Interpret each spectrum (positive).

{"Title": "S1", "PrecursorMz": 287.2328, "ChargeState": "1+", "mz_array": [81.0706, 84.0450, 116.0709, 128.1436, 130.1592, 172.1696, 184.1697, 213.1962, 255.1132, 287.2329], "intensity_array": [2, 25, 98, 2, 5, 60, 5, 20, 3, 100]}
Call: Ion C15H31N2O3+, likely [M+H]+ of C15H30N2O3; structure open. Likely class: Carboxylic acids and derivatives. tR 396 s.
Peak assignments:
  84.0450: C4H6NO+
  116.0709: C5H10NO2+
  130.1592: C8H20N+
  172.1696: C10H22NO+
  184.1697: C11H22NO+
  213.1962: C12H25N2O+ loss of C3H6O2
  287.2329: C15H31N2O3+ (precursor)

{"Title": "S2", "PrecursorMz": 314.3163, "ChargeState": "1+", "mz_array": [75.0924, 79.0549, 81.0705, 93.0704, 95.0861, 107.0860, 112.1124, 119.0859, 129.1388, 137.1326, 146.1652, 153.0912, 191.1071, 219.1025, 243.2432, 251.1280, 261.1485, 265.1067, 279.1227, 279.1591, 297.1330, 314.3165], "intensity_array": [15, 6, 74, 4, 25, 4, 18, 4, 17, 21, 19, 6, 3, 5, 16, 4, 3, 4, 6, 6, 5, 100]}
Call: Ion C18H40N3O+, likely [M+H]+ of C18H39N3O; structure open. tR 409 s.
Peak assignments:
  75.0924: C3H11N2+
  79.0549: C6H7+
  81.0705: C6H9+
  93.0704: C7H9+
  95.0861: C7H11+
  107.0860: C8H11+
  112.1124: C7H14N+
  119.0859: C9H11+
  129.1388: C7H17N2+
  137.1326: C10H17+
  146.1652: C7H20N3+
  243.2432: C14H31N2O+ loss of C4H9N
  314.3165: C18H40N3O+ (precursor)

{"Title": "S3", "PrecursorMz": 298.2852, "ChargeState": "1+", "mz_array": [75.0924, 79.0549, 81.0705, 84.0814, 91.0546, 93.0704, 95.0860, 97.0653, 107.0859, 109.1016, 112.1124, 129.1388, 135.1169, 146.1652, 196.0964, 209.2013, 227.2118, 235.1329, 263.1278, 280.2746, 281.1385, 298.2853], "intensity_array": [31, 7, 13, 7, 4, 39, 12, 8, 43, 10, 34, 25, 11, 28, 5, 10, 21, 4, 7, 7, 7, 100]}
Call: Ion C17H36N3O+; neutral C17H35N3O, RDBE 2; structure open. tR 420 s.
Peak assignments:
  75.0924: C3H11N2+
  79.0549: C6H7+
  81.0705: C6H9+
  84.0814: C5H10N+
  91.0546: C7H7+
  93.0704: C7H9+
  95.0860: C7H11+
  97.0653: C6H9O+
  107.0859: C8H11+
  109.1016: C8H13+
  112.1124: C7H14N+
  129.1388: C7H17N2+
  135.1169: C10H15+
  146.1652: C7H20N3+
  209.2013: C13H25N2+ loss of C4H11NO
  227.2118: C13H27N2O+ loss of C4H9N
  280.2746: C17H34N3+ loss of H2O
  298.2853: C17H36N3O+ (precursor)

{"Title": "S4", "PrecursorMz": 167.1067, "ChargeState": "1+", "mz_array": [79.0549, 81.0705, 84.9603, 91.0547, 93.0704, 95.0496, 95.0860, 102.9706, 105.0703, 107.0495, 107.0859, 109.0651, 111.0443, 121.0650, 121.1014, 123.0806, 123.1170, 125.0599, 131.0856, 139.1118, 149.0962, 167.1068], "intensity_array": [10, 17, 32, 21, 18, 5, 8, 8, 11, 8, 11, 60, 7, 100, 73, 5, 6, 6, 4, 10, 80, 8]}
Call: Ion C10H15O2+, likely [M+H]+ of C10H14O2; structure open. tR 426 s.
Peak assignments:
  79.0549: C6H7+ loss of C4H8O2
  81.0705: C6H9+ loss of C4H6O2
  91.0547: C7H7+ loss of C3H8O2
  93.0704: C7H9+ loss of C3H6O2
  95.0496: C6H7O+ loss of C4H8O
  95.0860: C7H11+ loss of C3H4O2
  105.0703: C8H9+ loss of C2H6O2
  107.0495: C7H7O+ loss of C3H8O
  107.0859: C8H11+ loss of C2H4O2
  109.0651: C7H9O+ loss of C3H6O
  111.0443: C6H7O2+ loss of C4H8
  121.0650: C8H9O+ loss of C2H6O
  121.1014: C9H13+ loss of CH2O2
  123.0806: C8H11O+ loss of C2H4O
  123.1170: C9H15+ loss of CO2
  125.0599: C7H9O2+ loss of C3H6
  139.1118: C9H15O+ loss of CO
  149.0962: C10H13O+ loss of H2O
  167.1068: C10H15O2+ (precursor)

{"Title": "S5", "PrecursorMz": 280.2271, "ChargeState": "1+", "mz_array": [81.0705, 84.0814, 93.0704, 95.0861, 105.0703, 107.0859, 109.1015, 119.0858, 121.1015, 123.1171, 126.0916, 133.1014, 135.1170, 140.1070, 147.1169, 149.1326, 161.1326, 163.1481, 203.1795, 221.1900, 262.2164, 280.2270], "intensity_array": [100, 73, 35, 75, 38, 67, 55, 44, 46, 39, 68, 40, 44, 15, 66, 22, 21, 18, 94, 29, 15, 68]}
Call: The ion is C17H30NO2+. Likely class: Prenol lipids. tR 428 s.
Peak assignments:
  81.0705: C6H9+
  84.0814: C5H10N+
  93.0704: C7H9+
  95.0861: C7H11+
  105.0703: C8H9+
  107.0859: C8H11+
  109.1015: C8H13+
  119.0858: C9H11+
  121.1015: C9H13+
  123.1171: C9H15+
  126.0916: C7H12NO+
  133.1014: C10H13+
  135.1170: C10H15+
  140.1070: C8H14NO+
  147.1169: C11H15+
  149.1326: C11H17+
  161.1326: C12H17+
  163.1481: C12H19+
  203.1795: C15H23+ loss of C2H7NO2
  221.1900: C15H25O+ loss of C2H5NO
  262.2164: C17H28NO+ loss of H2O
  280.2270: C17H30NO2+ (precursor)

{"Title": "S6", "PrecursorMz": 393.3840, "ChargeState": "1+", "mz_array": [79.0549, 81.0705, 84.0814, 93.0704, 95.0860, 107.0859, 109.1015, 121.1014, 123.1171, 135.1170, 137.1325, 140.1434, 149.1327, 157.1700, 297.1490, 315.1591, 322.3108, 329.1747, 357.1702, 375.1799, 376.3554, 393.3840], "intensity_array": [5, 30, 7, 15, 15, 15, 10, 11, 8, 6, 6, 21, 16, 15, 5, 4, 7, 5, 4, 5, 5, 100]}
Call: Ion C25H49N2O+, likely [M+H]+ of C25H48N2O; structure open. Likely class: Prenol lipids. tR 428 s.
Peak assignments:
  79.0549: C6H7+
  81.0705: C6H9+
  84.0814: C5H10N+
  93.0704: C7H9+
  95.0860: C7H11+
  107.0859: C8H11+
  109.1015: C8H13+
  121.1014: C9H13+
  123.1171: C9H15+
  135.1170: C10H15+
  137.1325: C10H17+
  140.1434: C9H18N+
  149.1327: C11H17+
  157.1700: C9H21N2+
  322.3108: C21H40NO+ loss of C4H9N
  393.3840: C25H49N2O+ (precursor)

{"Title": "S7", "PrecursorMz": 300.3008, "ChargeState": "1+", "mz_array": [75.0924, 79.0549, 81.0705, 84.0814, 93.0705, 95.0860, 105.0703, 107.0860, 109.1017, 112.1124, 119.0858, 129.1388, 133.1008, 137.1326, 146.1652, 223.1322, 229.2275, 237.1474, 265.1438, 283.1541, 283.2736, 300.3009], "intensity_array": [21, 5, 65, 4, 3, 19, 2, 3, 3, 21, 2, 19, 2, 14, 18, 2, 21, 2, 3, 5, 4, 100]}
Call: Ion C17H38N3O+, likely [M+H]+ of C17H37N3O; structure open. tR 429 s.
Peak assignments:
  75.0924: C3H11N2+
  79.0549: C6H7+
  81.0705: C6H9+
  84.0814: C5H10N+
  93.0705: C7H9+
  95.0860: C7H11+
  109.1017: C8H13+
  112.1124: C7H14N+
  129.1388: C7H17N2+
  137.1326: C10H17+
  146.1652: C7H20N3+
  229.2275: C13H29N2O+ loss of C4H9N
  300.3009: C17H38N3O+ (precursor)

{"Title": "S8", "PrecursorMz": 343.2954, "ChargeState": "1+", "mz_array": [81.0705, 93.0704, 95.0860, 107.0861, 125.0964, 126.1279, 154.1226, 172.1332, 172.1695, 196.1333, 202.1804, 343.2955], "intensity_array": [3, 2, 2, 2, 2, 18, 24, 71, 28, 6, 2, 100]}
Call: The ion is C19H39N2O3+. tR 445 s.
Peak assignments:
  81.0705: C6H9+
  126.1279: C8H16N+
  154.1226: C9H16NO+
  172.1332: C9H18NO2+
  172.1695: C10H22NO+
  343.2955: C19H39N2O3+ (precursor)

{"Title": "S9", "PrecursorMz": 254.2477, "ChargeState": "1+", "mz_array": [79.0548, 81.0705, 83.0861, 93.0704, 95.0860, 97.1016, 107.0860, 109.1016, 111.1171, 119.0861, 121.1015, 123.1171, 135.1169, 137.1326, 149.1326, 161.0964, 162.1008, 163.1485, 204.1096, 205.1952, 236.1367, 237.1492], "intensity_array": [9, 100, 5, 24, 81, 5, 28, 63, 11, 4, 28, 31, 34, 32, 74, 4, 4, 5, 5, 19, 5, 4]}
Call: The ion is C16H32NO+. tR 446 s.
Peak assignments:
  79.0548: C6H7+
  81.0705: C6H9+
  83.0861: C6H11+
  93.0704: C7H9+
  95.0860: C7H11+
  97.1016: C7H13+
  107.0860: C8H11+
  109.1016: C8H13+
  111.1171: C8H15+
  121.1015: C9H13+
  123.1171: C9H15+
  135.1169: C10H15+
  137.1326: C10H17+
  205.1952: C15H25+ loss of CH7NO
Candidates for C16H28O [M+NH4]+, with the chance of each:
  3-methoxy-3,7,11-trimethyldodeca-1,6,10-triene, C=CC(C)(CCC=C(C)CCC=C(C)C)OC: 19%
  1-methoxy-3,7,11-trimethyldodeca-2,6,10-triene, COCC=C(C)CCC=C(C)CCC=C(C)C: 5%
  other: 76%

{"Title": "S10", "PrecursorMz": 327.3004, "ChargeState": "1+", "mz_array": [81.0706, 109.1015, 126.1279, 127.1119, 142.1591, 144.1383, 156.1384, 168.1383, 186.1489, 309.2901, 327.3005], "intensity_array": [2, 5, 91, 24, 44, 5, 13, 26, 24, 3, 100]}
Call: Ion C19H39N2O2+, likely [M+H]+ of C19H38N2O2; structure open. tR 456 s.
Peak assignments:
  109.1015: C8H13+
  126.1279: C8H16N+
  127.1119: C8H15O+
  142.1591: C9H20N+
  144.1383: C8H18NO+
  156.1384: C9H18NO+
  168.1383: C10H18NO+
  186.1489: C10H20NO2+
  327.3005: C19H39N2O2+ (precursor)

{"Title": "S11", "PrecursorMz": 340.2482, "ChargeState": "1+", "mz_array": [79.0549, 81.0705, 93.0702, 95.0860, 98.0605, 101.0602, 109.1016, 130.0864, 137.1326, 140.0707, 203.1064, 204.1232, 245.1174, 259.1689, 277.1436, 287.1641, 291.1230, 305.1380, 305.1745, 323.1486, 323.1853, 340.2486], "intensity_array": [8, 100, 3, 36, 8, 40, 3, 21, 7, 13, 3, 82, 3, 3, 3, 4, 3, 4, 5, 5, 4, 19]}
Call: Ion C19H34NO4+, likely [M+H]+ of C19H33NO4; structure open. tR 459 s.
Peak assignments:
  79.0549: C6H7+
  81.0705: C6H9+
  95.0860: C7H11+
  98.0605: C5H8NO+
  101.0602: C5H9O2+
  130.0864: C6H12NO2+
  137.1326: C10H17+
  140.0707: C7H10NO2+
  204.1232: C9H18NO4+
  340.2486: C19H34NO4+ (precursor)

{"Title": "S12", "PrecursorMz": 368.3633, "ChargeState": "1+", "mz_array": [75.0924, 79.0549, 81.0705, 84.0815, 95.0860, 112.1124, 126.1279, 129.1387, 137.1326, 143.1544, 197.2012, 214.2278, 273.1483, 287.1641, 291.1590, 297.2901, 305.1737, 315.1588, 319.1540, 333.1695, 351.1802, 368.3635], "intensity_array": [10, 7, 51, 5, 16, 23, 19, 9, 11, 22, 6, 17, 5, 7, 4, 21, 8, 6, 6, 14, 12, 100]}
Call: The ion is C22H46N3O+. This ion alone may not settle the call. tR 464 s.
Peak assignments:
  75.0924: C3H11N2+
  79.0549: C6H7+
  81.0705: C6H9+
  84.0815: C5H10N+
  95.0860: C7H11+
  112.1124: C7H14N+
  126.1279: C8H16N+
  129.1387: C7H17N2+
  137.1326: C10H17+
  143.1544: C8H19N2+
  197.2012: C12H25N2+
  214.2278: C12H28N3+
  297.2901: C18H37N2O+ loss of C4H9N
  368.3635: C22H46N3O+ (precursor)

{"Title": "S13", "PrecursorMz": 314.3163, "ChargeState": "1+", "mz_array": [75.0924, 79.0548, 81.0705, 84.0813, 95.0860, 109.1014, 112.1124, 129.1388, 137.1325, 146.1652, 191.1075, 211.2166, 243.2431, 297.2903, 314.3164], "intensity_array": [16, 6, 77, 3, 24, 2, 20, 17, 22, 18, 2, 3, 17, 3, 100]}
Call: Ion C18H40N3O+, likely [M+H]+ of C18H39N3O; structure open. tR 467 s.
Peak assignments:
  75.0924: C3H11N2+
  79.0548: C6H7+
  81.0705: C6H9+
  95.0860: C7H11+
  112.1124: C7H14N+
  129.1388: C7H17N2+
  137.1325: C10H17+
  146.1652: C7H20N3+
  243.2431: C14H31N2O+ loss of C4H9N
  297.2903: C18H37N2O+ loss of NH3
  314.3164: C18H40N3O+ (precursor)

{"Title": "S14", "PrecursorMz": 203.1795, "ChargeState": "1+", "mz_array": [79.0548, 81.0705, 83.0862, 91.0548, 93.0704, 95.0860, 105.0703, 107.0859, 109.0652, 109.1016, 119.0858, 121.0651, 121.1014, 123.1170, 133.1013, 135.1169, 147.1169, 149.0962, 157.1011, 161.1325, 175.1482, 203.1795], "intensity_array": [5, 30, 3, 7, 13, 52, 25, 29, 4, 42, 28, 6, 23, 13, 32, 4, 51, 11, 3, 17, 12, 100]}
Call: The ion is C15H23+. tR 472 s.
Peak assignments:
  79.0548: C6H7+
  81.0705: C6H9+
  83.0862: C6H11+
  91.0548: C7H7+
  93.0704: C7H9+
  95.0860: C7H11+
  105.0703: C8H9+ loss of C7H14
  107.0859: C8H11+ loss of C7H12
  109.1016: C8H13+ loss of C7H10
  119.0858: C9H11+ loss of C6H12
  121.1014: C9H13+ loss of C6H10
  123.1170: C9H15+ loss of C6H8
  133.1013: C10H13+ loss of C5H10
  135.1169: C10H15+ loss of C5H8
  147.1169: C11H15+ loss of C4H8
  161.1325: C12H17+ loss of C3H6
  175.1482: C13H19+ loss of C2H4
  203.1795: C15H23+ (precursor)

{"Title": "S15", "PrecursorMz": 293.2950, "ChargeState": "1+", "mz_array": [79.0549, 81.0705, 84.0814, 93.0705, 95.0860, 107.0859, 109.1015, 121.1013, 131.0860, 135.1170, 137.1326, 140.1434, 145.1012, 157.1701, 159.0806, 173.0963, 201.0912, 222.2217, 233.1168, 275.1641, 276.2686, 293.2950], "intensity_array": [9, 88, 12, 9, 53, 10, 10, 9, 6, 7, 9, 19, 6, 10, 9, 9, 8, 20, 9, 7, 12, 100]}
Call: Ion C19H37N2+, likely [M+H]+ of C19H36N2; structure open. tR 479 s.
Peak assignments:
  79.0549: C6H7+
  81.0705: C6H9+
  84.0814: C5H10N+
  93.0705: C7H9+
  95.0860: C7H11+
  107.0859: C8H11+
  109.1015: C8H13+
  121.1013: C9H13+
  131.0860: C10H11+
  135.1170: C10H15+
  137.1326: C10H17+
  140.1434: C9H18N+
  157.1701: C9H21N2+
  222.2217: C15H28N+ loss of C4H9N
  276.2686: C19H34N+ loss of NH3
  293.2950: C19H37N2+ (precursor)

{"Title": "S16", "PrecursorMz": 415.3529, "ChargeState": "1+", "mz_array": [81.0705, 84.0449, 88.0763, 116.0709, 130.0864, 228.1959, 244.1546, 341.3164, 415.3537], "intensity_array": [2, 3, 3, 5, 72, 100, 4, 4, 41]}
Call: Best ion formula, uncertain: C23H47N2O4+. tR 484 s.
Peak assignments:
  116.0709: C5H10NO2+
  130.0864: C6H12NO2+
  228.1959: C13H26NO2+
  341.3164: C20H41N2O2+ loss of C3H6O2
  415.3537: C23H47N2O4+ (precursor)

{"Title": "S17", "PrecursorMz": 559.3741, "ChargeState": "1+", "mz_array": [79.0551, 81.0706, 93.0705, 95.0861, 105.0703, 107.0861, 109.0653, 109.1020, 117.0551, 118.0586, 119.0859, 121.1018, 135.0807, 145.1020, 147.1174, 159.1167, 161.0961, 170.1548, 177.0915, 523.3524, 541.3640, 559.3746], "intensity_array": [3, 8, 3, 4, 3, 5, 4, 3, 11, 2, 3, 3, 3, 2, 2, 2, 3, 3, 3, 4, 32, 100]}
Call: Best ion formula, uncertain: C32H51N2O6+. tR 485 s.
Peak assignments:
  79.0551: C6H7+
  81.0706: C6H9+
  93.0705: C7H9+
  95.0861: C7H11+
  105.0703: C8H9+
  107.0861: C8H11+
  109.0653: C7H9O+
  109.1020: C8H13+
  117.0551: C5H9O3+
  119.0859: C9H11+
  121.1018: C9H13+
  135.0807: C9H11O+
  147.1174: C11H15+
  159.1167: C12H15+
  161.0961: C11H13O+
  170.1548: C10H20NO+
  177.0915: C11H13O2+
  541.3640: C32H49N2O5+ loss of H2O
  559.3746: C32H51N2O6+ (precursor)

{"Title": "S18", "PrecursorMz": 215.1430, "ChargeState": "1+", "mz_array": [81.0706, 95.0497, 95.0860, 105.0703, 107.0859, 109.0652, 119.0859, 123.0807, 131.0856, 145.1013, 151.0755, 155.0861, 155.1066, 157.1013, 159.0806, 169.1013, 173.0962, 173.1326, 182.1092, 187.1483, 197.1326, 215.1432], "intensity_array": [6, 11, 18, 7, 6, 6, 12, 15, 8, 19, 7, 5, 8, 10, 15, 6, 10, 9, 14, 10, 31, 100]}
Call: The ion is C15H19O+. tR 498 s.
Peak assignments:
  81.0706: C6H9+
  95.0497: C6H7O+
  95.0860: C7H11+
  105.0703: C8H9+
  107.0859: C8H11+
  109.0652: C7H9O+
  119.0859: C9H11+ loss of C6H8O
  123.0807: C8H11O+ loss of C7H8
  131.0856: C10H11+ loss of C5H8O
  155.0861: C12H11+ loss of C3H8O
  157.1013: C12H13+ loss of C3H6O
  159.0806: C11H11O+ loss of C4H8
  169.1013: C13H13+ loss of C2H6O
  173.0962: C12H13O+ loss of C3H6
  173.1326: C13H17+ loss of C2H2O
  182.1092: C14H14+•
  187.1483: C14H19+ loss of CO
  197.1326: C15H17+ loss of H2O
  215.1432: C15H19O+ (precursor)

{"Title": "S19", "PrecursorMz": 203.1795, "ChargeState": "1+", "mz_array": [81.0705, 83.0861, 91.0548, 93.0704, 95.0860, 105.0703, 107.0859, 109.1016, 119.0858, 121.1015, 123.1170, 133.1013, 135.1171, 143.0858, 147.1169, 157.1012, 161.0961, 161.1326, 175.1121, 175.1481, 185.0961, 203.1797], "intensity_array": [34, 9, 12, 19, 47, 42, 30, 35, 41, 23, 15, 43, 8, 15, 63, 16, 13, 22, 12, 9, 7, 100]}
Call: The ion is C15H23+. tR 503 s.
Peak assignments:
  81.0705: C6H9+
  83.0861: C6H11+
  91.0548: C7H7+
  93.0704: C7H9+
  95.0860: C7H11+
  105.0703: C8H9+ loss of C7H14
  107.0859: C8H11+ loss of C7H12
  109.1016: C8H13+ loss of C7H10
  119.0858: C9H11+ loss of C6H12
  121.1015: C9H13+ loss of C6H10
  123.1170: C9H15+ loss of C6H8
  133.1013: C10H13+ loss of C5H10
  135.1171: C10H15+ loss of C5H8
  147.1169: C11H15+ loss of C4H8
  161.1326: C12H17+ loss of C3H6
  175.1481: C13H19+ loss of C2H4
  203.1797: C15H23+ (precursor)

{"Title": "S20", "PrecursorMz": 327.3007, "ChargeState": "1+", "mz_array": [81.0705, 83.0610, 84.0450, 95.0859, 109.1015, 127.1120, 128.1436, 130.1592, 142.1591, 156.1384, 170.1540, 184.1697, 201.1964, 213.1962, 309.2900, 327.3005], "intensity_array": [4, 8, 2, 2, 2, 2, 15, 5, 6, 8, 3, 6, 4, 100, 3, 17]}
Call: Ion C19H39N2O2+, likely [M+H]+ of C19H38N2O2; structure open. tR 510 s.
Peak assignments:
  83.0610: C4H7N2+
  128.1436: C8H18N+
  130.1592: C8H20N+
  142.1591: C9H20N+
  156.1384: C9H18NO+
  184.1697: C11H22NO+
  213.1962: C12H25N2O+
  327.3005: C19H39N2O2+ (precursor)

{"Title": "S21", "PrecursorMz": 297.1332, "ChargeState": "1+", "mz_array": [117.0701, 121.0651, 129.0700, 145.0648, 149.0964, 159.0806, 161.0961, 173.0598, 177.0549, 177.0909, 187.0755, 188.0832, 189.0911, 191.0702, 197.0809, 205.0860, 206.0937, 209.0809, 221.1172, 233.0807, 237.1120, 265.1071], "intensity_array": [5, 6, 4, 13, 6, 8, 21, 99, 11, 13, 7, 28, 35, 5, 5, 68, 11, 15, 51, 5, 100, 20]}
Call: Ion C15H21O6+, likely [M+H]+ of C15H20O6; structure open. tR 523 s.
Peak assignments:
  117.0701: C9H9+
  121.0651: C8H9O+
  145.0648: C10H9O+
  149.0964: C10H13O+
  159.0806: C11H11O+
  161.0961: C11H13O+
  177.0549: C10H9O3+
  177.0909: C11H13O2+
  187.0755: C12H11O2+
  188.0832: C12H12O2+•
  189.0911: C12H13O2+
  191.0702: C11H11O3+
  197.0809: C10H13O4+
  205.0860: C12H13O3+ loss of C3H8O3
  206.0937: C12H14O3+•
  209.0809: C11H13O4+ loss of C4H8O2
  221.1172: C13H17O3+ loss of C2H4O3
  233.0807: C13H13O4+ loss of C2H8O2
  237.1120: C13H17O4+ loss of C2H4O2
  265.1071: C14H17O5+ loss of CH4O

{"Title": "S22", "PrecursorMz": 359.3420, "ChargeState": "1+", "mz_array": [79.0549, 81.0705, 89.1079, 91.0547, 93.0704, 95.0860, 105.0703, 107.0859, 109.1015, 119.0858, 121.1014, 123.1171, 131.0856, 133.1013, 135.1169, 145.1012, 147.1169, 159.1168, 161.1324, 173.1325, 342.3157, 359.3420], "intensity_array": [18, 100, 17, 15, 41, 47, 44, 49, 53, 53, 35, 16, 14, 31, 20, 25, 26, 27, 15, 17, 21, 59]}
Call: Ion C24H43N2+, likely [M+H]+ of C24H42N2; structure open. tR 524 s.
Peak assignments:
  79.0549: C6H7+
  81.0705: C6H9+
  89.1079: C4H13N2+
  91.0547: C7H7+
  93.0704: C7H9+
  95.0860: C7H11+
  105.0703: C8H9+
  107.0859: C8H11+
  109.1015: C8H13+
  119.0858: C9H11+
  121.1014: C9H13+
  123.1171: C9H15+
  131.0856: C10H11+
  133.1013: C10H13+
  135.1169: C10H15+
  147.1169: C11H15+
  159.1168: C12H15+
  161.1324: C12H17+
  173.1325: C13H17+
  342.3157: C24H40N+ loss of NH3
  359.3420: C24H43N2+ (precursor)

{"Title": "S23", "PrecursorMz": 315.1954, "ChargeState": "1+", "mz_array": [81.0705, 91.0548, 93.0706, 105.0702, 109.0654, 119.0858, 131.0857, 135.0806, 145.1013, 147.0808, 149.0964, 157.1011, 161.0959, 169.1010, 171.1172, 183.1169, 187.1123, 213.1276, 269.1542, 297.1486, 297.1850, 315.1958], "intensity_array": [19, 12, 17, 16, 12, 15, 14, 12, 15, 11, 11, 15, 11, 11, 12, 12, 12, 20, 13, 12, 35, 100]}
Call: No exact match. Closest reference: 7-hydroxy-1,4a-dimethyl-9-oxo-7-propan-2-yl-2,3,4,4b,5,6,10,10a-octahydrophenanthrene-1-carboxylic acid, CC(C)C1(O)C=C2C(=O)CC3C(C)(C(=O)O)CCCC3(C)C2CC1 ([M+H-H2O]+ 317.2111), shifted by -2.0157 (-H2). Ion formula C20H27O3+. The link is tentative. tR 528 s.
Peak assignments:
  81.0705: C6H9+
  91.0548: C7H7+
  93.0706: C7H9+
  105.0702: C8H9+
  119.0858: C9H11+
  131.0857: C10H11+
  147.0808: C10H11O+
  149.0964: C10H13O+
  157.1011: C12H13+
  161.0959: C11H13O+
  169.1010: C13H13+
  171.1172: C13H15+
  183.1169: C14H15+
  187.1123: C13H15O+
  213.1276: C15H17O+
  297.1850: C20H25O2+ loss of H2O
  315.1958: C20H27O3+ (precursor)

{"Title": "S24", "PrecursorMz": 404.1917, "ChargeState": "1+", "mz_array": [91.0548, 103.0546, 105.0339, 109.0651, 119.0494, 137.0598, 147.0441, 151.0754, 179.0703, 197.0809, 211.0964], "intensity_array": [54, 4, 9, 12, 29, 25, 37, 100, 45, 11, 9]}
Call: Level 3: related to the [M+NH4]+ ion of a known compound, COc1c(CCC(=O)O)cccc1OC1OC(CO)C(O)C(O)C1O, with +C2H4 (+28.0313 Da). Likely C18H26O9, observed as [M+NH4]+. The link is tentative. tR 535 s.
Peak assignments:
  91.0548: C7H7+
  103.0546: C8H7+
  109.0651: C7H9O+
  119.0494: C8H7O+
  137.0598: C8H9O2+
  151.0754: C9H11O2+
  179.0703: C10H11O3+
  197.0809: C10H13O4+

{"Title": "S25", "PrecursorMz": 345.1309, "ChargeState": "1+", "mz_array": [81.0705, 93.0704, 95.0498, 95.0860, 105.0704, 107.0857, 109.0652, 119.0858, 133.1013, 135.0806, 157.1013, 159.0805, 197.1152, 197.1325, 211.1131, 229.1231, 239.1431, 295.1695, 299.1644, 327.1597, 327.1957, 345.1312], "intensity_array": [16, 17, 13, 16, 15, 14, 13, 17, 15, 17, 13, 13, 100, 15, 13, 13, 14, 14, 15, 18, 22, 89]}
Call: Ion C17H22NaO6+, likely [M+Na]+ of C17H22O6; structure open. tR 549 s.
Peak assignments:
  81.0705: C6H9+
  93.0704: C7H9+
  95.0498: C6H7O+
  95.0860: C7H11+
  105.0704: C8H9+
  107.0857: C8H11+
  109.0652: C7H9O+
  119.0858: C9H11+
  133.1013: C10H13+
  135.0806: C9H11O+
  157.1013: C12H13+
  159.0805: C11H11O+
  197.1152: C9H18NaO3+
  197.1325: C15H17+
  211.1131: C15H15O+
  229.1231: C15H17O2+
  345.1312: C17H22NaO6+ (precursor)

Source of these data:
Source given for the study: environmental samples
Mass spectrometer: Q Exactive
Preparation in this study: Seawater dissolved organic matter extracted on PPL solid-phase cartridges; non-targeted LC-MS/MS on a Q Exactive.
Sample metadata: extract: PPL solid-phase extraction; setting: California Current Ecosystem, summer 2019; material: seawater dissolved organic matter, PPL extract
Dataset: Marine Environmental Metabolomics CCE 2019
